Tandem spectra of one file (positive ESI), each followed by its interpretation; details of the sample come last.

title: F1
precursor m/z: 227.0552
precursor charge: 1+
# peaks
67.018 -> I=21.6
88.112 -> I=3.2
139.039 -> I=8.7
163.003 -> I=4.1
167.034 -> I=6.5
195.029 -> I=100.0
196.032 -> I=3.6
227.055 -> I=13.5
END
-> C10H11O6+; most likely C10H10O6 as [M+H]+. No structure assigned. Confidence 0.92. tR 106 s.

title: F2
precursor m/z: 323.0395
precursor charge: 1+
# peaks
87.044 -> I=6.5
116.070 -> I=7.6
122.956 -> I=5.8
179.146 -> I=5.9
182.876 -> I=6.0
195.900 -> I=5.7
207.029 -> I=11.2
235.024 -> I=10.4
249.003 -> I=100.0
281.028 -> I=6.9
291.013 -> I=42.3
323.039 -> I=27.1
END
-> Main product ions: 291.013 C13H7O8+, 235.024 C11H7O6+, 207.029 C10H7O5+. Best ion formula, uncertain: C14H11O9+. Confidence 0.53. tR 71 s.

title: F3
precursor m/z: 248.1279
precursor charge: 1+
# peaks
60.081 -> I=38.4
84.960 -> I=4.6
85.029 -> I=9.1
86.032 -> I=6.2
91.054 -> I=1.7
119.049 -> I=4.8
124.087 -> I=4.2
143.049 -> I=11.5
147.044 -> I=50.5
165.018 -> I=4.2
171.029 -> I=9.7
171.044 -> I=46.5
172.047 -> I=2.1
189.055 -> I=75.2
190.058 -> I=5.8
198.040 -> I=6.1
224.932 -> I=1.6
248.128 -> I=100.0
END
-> Fragment formulas: 189.055 C11H9O3+, 171.044 C11H7O2+, 147.044 C9H7O2+, 60.081 C3H10N+. Composition C14H18NO3+; not identified further. Confidence 0.97. tR 95 s.

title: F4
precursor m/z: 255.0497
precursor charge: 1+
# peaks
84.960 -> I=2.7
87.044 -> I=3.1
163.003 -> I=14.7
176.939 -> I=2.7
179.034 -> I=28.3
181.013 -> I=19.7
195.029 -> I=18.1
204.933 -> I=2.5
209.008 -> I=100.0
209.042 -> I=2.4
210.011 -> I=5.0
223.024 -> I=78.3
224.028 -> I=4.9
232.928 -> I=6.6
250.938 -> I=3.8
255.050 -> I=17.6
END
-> Composition C11H11O7+; not identified further. Confidence 0.99. tR 100 s.

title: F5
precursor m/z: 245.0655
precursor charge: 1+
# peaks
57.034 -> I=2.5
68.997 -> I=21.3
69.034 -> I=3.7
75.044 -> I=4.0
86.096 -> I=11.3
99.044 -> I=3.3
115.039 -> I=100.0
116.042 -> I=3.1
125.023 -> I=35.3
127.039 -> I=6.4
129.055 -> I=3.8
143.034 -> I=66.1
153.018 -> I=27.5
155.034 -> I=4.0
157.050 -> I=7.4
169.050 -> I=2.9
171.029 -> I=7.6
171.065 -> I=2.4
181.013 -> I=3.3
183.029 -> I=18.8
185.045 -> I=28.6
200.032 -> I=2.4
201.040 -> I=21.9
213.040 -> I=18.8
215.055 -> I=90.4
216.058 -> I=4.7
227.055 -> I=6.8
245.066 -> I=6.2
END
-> Assigned ions: 215.055 C9H11O6+, 115.039 C5H7O3+. Precursor ion composition C10H13O7+; no structure assigned. tR 108 s.

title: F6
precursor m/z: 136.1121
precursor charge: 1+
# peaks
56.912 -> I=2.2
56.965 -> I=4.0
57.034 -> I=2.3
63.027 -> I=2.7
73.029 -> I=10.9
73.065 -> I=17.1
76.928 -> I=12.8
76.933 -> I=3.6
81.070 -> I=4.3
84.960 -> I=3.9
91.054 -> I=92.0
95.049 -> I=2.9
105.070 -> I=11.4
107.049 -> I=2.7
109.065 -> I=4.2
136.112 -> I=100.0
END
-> Main product ions: 105.070 C8H9+, 91.054 C7H7+, 81.070 C6H9+. Composition C9H14N+; not identified further. Confidence 0.99. tR 50 s.

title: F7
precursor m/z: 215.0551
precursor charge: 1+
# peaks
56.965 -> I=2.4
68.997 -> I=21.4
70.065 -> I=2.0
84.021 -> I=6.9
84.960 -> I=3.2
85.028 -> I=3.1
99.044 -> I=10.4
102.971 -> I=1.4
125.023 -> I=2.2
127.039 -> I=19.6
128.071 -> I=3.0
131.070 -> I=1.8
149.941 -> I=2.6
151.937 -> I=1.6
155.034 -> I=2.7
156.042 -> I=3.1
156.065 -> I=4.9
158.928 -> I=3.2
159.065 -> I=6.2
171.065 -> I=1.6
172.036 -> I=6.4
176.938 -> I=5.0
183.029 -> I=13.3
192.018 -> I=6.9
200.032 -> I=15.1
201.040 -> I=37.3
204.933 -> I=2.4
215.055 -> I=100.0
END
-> Assigned ions: 201.040 C8H9O6+, 68.997 C3HO2+. C9H11O6+; most likely C9H10O6 as [M+H]+. No structure assigned. Confidence 0.99. tR 106 s.

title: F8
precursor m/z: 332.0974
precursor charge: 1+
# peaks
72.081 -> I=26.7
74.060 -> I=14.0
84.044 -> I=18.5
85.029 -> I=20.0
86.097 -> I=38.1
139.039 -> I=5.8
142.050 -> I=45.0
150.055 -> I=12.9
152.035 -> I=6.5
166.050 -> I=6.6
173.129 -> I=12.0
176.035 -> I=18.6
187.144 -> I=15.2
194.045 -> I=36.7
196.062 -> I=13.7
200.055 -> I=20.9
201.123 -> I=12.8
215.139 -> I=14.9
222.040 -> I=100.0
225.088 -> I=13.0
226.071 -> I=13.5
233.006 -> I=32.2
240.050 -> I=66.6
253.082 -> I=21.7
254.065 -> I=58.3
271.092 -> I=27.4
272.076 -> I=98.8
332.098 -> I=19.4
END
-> Assigned ions: 272.076 C11H14NO7+, 254.065 C11H12NO6+, 240.050 C10H10NO6+, 222.040 C10H8NO5+, 142.050 C6H8NO3+, 86.097 C5H12N+. Composition C13H18NO9+; not identified further. Confidence 0.97. tR 104 s.

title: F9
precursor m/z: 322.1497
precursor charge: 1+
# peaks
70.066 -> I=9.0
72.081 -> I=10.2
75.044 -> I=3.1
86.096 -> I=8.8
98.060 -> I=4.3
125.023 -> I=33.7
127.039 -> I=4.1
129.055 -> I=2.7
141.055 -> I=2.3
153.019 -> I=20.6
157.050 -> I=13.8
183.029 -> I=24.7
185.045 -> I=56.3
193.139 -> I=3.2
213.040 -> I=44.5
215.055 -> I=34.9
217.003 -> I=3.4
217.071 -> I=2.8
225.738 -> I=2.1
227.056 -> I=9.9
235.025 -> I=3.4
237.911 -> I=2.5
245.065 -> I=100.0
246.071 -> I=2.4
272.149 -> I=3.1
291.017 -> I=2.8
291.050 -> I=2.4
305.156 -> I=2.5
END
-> Fragments: 245.065 C10H13O7+, 153.019 C7H5O4+, 125.023 C6H5O3+. C13H24NO8+; most likely C13H20O8 as [M+NH4]+. No structure assigned. Confidence 0.96. tR 103 s.

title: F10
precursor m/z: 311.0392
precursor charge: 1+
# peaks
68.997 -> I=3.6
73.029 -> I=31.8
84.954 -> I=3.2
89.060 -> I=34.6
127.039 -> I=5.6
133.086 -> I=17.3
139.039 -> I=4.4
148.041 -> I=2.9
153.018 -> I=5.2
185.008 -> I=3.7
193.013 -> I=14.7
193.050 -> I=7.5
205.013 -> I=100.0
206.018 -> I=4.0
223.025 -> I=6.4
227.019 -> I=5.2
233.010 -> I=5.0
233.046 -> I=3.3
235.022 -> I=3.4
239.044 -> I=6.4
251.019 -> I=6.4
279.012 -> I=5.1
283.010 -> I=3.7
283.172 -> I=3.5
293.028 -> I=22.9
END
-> Peaks explained: 293.028 C13H9O8+, 73.029 C3H5O2+. Composition C13H11O9+; not identified further. Confidence 0.95. tR 70 s.

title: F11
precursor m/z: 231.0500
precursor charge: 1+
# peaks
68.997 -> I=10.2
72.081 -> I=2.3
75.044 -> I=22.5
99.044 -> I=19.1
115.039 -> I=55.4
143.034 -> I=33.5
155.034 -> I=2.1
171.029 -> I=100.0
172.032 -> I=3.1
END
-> Peaks explained: 171.029 C7H7O5+, 143.034 C6H7O4+, 115.039 C5H7O3+, 99.044 C5H7O2+, 75.044 C3H7O2+, 68.997 C3HO2+. C9H11O7+; most likely C9H10O7 as [M+H]+. No structure assigned. Confidence 0.92. tR 98 s.
Chance of each structure for C9H10O7 [M+H]+: 0.12 dimethyl (2S)-4-methoxy-5-oxo-2H-furan-2,3-dicarboxylate, COC(=O)C1=C(OC)C(=O)OC1C(=O)OC; 0.03 COC(=O)C1=CC(=O)OC1(OC)C(=O)OC (in silico); 0.85 none of these

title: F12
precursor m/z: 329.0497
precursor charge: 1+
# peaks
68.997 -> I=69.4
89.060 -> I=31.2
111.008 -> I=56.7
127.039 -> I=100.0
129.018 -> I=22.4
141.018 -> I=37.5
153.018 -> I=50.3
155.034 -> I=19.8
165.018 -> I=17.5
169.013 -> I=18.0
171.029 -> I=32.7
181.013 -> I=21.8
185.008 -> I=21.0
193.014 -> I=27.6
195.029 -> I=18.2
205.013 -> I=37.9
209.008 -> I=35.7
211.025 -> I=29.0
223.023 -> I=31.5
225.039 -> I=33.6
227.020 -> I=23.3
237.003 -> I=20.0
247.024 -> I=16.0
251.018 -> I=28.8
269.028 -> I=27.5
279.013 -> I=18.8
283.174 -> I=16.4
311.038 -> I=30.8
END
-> Peaks explained: 127.039 C6H7O3+, 111.008 C5H3O3+, 68.997 C3HO2+. Composition C13H13O10+; not identified further. Confidence 0.98. tR 39 s.

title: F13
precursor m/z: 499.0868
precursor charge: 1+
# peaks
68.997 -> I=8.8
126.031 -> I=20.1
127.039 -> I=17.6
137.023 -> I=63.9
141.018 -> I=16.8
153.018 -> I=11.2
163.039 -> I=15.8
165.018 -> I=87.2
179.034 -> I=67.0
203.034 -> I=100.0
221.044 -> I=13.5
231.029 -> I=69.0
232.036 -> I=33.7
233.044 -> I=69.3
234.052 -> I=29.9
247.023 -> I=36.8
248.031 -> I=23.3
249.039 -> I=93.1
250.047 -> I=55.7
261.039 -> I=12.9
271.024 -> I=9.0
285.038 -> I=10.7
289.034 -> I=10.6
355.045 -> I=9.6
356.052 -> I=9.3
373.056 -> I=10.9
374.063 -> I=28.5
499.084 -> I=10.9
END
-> Fragments: 249.039 C12H9O6+, 233.044 C12H9O5+, 203.034 C11H7O4+, 165.018 C8H5O4+. Composition C24H19O12+; not identified further. Likely class: Tannins. Confidence 1.00. tR 86 s.

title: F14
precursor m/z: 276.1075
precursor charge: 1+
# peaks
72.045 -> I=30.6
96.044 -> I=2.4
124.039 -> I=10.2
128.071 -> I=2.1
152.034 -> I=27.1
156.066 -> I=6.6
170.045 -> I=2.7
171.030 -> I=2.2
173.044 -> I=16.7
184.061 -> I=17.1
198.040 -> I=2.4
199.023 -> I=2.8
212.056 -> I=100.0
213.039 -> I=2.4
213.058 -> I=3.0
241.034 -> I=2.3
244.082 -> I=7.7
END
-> Main product ions: 212.056 C9H10NO5+, 184.061 C8H10NO4+, 173.044 C7H9O5+, 72.045 C3H6NO+. C11H18NO7+; most likely C11H17NO7 as [M+H]+. No structure assigned. Confidence 0.96. tR 96 s.

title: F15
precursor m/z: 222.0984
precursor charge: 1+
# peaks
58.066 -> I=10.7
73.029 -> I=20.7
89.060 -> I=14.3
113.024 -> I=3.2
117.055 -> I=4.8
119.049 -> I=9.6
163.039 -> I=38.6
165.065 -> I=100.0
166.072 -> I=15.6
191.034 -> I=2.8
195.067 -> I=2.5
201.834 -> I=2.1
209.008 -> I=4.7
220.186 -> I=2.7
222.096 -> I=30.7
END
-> Main product ions: 166.072 C6H8N5O+, 73.029 C3H5O2+, 58.066 C3H8N+. C9H12N5O2+; most likely C9H11N5O2 as [M+H]+. No structure assigned. Likely class: Pteridines and derivatives. Confidence 0.90. tR 81 s.
Chance of each structure: 0.30 Isosepiapterin, CCC(=O)C1=Nc2c([nH]c(N)nc2=O)NC1 as [M+H]+; 0.07 Dihydrobiopterin, CC(O)C(O)C1=Nc2c([nH]c(N)nc2=O)NC1 as [M+H-H2O]+; 0.63 none of these

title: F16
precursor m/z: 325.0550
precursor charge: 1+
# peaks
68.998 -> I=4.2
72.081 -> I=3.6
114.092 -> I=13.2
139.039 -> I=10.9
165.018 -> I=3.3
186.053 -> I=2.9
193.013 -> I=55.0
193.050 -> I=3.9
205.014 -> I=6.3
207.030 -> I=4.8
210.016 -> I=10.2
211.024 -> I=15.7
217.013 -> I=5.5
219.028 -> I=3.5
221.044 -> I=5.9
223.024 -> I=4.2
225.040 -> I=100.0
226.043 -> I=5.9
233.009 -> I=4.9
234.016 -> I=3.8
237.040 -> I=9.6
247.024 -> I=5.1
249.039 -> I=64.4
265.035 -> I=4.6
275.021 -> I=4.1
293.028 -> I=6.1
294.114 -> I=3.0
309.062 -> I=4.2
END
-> Fragment formulas: 249.039 C12H9O6+, 225.040 C10H9O6+, 193.013 C9H5O5+. Composition C14H13O9+; not identified further. Confidence 0.93. tR 103 s.

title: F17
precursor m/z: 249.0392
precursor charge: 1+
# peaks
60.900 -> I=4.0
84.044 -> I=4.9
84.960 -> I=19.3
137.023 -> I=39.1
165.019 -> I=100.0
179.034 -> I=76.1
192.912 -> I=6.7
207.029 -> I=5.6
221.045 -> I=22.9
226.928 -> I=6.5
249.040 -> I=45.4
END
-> Main product ions: 221.045 C11H9O5+, 179.034 C9H7O4+, 165.019 C8H5O4+, 137.023 C7H5O3+. C12H9O6+; most likely C12H8O6 as [M+H]+. No structure assigned. Confidence 0.71. tR 70 s.

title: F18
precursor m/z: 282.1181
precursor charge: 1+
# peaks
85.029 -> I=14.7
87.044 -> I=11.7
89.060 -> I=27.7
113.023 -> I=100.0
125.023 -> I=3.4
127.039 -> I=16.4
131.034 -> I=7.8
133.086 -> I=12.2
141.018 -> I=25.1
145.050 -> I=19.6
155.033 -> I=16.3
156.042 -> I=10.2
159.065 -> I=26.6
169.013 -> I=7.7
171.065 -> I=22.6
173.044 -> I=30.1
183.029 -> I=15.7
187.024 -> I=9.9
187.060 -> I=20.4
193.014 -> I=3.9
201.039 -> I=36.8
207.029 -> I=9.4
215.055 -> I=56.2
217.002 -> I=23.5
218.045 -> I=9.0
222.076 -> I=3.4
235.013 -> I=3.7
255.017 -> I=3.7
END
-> Assigned ions: 215.055 C9H11O6+, 113.023 C5H5O3+. C10H20NO8+; most likely C10H16O8 as [M+NH4]+. No structure assigned. Confidence 0.99. tR 103 s.

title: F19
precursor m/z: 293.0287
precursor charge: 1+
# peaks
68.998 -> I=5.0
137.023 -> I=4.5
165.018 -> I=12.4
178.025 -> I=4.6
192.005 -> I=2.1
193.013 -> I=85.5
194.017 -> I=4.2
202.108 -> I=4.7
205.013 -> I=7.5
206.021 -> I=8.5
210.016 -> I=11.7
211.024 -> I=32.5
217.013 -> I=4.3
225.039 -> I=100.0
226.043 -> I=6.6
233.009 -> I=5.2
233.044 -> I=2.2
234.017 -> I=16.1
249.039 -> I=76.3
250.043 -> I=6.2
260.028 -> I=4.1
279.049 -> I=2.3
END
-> Peaks explained: 249.039 C12H9O6+, 211.024 C9H7O6+, 193.013 C9H5O5+, 165.018 C8H5O4+, 137.023 C7H5O3+, 68.998 C3HO2+. C13H9O8+; most likely C13H8O8 as [M+H]+. No structure assigned. Confidence 0.77. tR 107 s.

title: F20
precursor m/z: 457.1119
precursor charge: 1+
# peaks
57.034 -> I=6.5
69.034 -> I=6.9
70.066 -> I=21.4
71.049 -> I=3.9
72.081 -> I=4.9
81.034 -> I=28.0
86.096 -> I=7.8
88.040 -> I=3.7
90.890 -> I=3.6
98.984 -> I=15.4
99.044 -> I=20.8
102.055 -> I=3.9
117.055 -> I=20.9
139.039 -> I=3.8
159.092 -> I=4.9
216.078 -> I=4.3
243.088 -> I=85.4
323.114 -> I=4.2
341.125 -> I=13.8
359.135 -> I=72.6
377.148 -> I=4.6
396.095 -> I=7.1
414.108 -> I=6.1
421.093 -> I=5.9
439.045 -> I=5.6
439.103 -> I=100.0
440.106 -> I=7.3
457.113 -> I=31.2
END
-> Losses: H2O (water) to 439.103, H3O4P (phosphoric acid) to 359.135. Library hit: flavin mononucleotide; C17H21N4O9P; [M+H]+; Cc1cc2nc3c(=O)[nH]c(=O)nc-3n(CC(O)C(O)C(O)COP(=O)(O)O)c2cc1C. Belongs to Flavin nucleotides. tR 98 s.

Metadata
Source given for the study: environmental samples
Acquired on: Q Exactive
Study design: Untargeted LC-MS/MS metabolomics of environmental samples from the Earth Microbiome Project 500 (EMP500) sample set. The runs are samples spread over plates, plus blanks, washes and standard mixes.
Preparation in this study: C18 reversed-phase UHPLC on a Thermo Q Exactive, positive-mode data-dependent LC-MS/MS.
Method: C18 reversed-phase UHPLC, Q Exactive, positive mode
Title: EMP 500 Metabolomics
Tags: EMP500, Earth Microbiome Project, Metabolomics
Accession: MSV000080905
